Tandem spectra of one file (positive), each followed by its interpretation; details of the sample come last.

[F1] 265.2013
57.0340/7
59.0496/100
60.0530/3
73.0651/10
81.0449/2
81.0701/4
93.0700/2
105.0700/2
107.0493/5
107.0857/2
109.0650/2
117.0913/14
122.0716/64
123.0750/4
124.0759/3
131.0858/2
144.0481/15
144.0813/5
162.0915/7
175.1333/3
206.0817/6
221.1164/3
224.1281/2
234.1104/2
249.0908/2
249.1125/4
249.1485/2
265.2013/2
C13H29O5+; most likely C13H28O5 as [M+H]+. No structure assigned.
Annotated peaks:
  m/z 57.0340 C3H5O+
  m/z 59.0496 C3H7O+
  m/z 73.0651 C4H9O+
  m/z 81.0701 C6H9+
  m/z 107.0493 C7H7O+
  m/z 117.0913 C6H13O2+
  m/z 265.2013 C13H29O5+ (precursor)

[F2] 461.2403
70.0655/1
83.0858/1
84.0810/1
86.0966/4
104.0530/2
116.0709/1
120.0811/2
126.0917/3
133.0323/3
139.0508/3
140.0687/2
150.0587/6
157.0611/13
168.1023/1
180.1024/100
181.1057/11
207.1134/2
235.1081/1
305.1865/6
Not annotated.

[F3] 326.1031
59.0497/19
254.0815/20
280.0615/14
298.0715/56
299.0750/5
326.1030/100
C18H16NO5+; most likely C18H15NO5 as [M+H]+. No structure assigned.
Annotated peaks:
  m/z 59.0497 C3H7O+
  m/z 254.0815 C15H12NO3+
  m/z 280.0615 C16H10NO4+
  m/z 298.0715 C16H12NO5+
  m/z 326.1030 C18H16NO5+ (precursor)

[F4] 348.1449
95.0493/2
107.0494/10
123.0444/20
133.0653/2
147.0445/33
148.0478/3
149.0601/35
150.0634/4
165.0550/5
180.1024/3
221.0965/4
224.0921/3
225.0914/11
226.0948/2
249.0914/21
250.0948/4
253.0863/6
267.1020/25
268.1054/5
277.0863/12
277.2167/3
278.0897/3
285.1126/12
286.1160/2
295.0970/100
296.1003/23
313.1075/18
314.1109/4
C18H22NO6+; most likely C18H18O6 as [M+NH4]+. No structure assigned.
Structure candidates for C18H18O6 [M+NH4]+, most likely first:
  O=C(O)CC(c1cccc(O)c1)C(CC(=O)O)c1cccc(O)c1 (in silico) (0.12)
  O=C(O)CCc1ccc(Oc2cc(CCC(=O)O)ccc2O)cc1 (0.04)
  other (0.84)
Annotated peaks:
  m/z 107.0494 C7H7O+
  m/z 123.0444 C7H7O2+
  m/z 147.0445 C9H7O2+
  m/z 149.0601 C9H9O2+
  m/z 165.0550 C9H9O3+
  m/z 225.0914 C15H13O2+
  m/z 249.0914 C17H13O2+
  m/z 253.0863 C16H13O3+
  m/z 267.1020 C17H15O3+
  m/z 277.0863 C18H13O3+
  m/z 285.1126 C17H17O4+
  m/z 295.0970 C18H15O4+
  m/z 313.1075 C18H17O5+

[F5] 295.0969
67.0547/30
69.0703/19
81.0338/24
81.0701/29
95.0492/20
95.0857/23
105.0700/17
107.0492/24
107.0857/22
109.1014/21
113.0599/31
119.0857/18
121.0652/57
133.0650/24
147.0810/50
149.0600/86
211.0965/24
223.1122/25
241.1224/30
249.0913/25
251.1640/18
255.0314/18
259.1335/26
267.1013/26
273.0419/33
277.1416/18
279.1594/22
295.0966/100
Best ion formula, uncertain: C18H15O4+.
Annotated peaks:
  m/z 67.0547 C5H7+
  m/z 81.0338 C5H5O+
  m/z 81.0701 C6H9+
  m/z 95.0492 C6H7O+
  m/z 105.0700 C8H9+
  m/z 107.0492 C7H7O+
  m/z 113.0599 C6H9O2+
  m/z 121.0652 C8H9O+
  m/z 133.0650 C9H9O+
  m/z 147.0810 C10H11O+
  m/z 149.0600 C9H9O2+
  m/z 223.1122 C16H15O+
  m/z 249.0913 C17H13O2+
  m/z 267.1013 C17H15O3+
  m/z 295.0966 C18H15O4+ (precursor)

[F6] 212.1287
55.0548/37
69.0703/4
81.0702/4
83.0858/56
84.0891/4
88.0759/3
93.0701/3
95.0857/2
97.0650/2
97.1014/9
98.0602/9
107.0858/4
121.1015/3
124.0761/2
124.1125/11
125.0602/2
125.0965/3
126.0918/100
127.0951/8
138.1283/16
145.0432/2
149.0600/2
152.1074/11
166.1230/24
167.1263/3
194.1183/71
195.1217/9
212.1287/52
Ion formula C11H18NO3+; adduct and structure open.
Annotated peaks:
  m/z 55.0548 C4H7+
  m/z 83.0858 C6H11+
  m/z 97.1014 C7H13+
  m/z 98.0602 C5H8NO+
  m/z 124.1125 C8H14N+
  m/z 126.0918 C7H12NO+
  m/z 138.1283 C9H16N+
  m/z 152.1074 C9H14NO+
  m/z 166.1230 C10H16NO+
  m/z 194.1183 C11H16NO2+
  m/z 212.1287 C11H18NO3+ (precursor)

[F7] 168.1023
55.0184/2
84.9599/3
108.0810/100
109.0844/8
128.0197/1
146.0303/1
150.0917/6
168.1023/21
Ion formula C9H14NO2+; adduct and structure open.
Annotated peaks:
  m/z 108.0810 C7H10N+
  m/z 150.0917 C9H12NO+
  m/z 168.1023 C9H14NO2+ (precursor)

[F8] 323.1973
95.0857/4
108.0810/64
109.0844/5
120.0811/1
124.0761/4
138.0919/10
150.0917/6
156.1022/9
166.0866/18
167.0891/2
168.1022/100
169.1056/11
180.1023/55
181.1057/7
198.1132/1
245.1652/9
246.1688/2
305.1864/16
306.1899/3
Best ion formula, uncertain: C17H27N2O4+.
Annotated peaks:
  m/z 108.0810 C7H10N+
  m/z 124.0761 C7H10NO+
  m/z 138.0919 C8H12NO+
  m/z 150.0917 C9H12NO+
  m/z 156.1022 C8H14NO2+
  m/z 166.0866 C9H12NO2+
  m/z 168.1022 C9H14NO2+
  m/z 180.1023 C10H14NO2+
  m/z 245.1652 C15H21N2O+
  m/z 305.1864 C17H25N2O3+
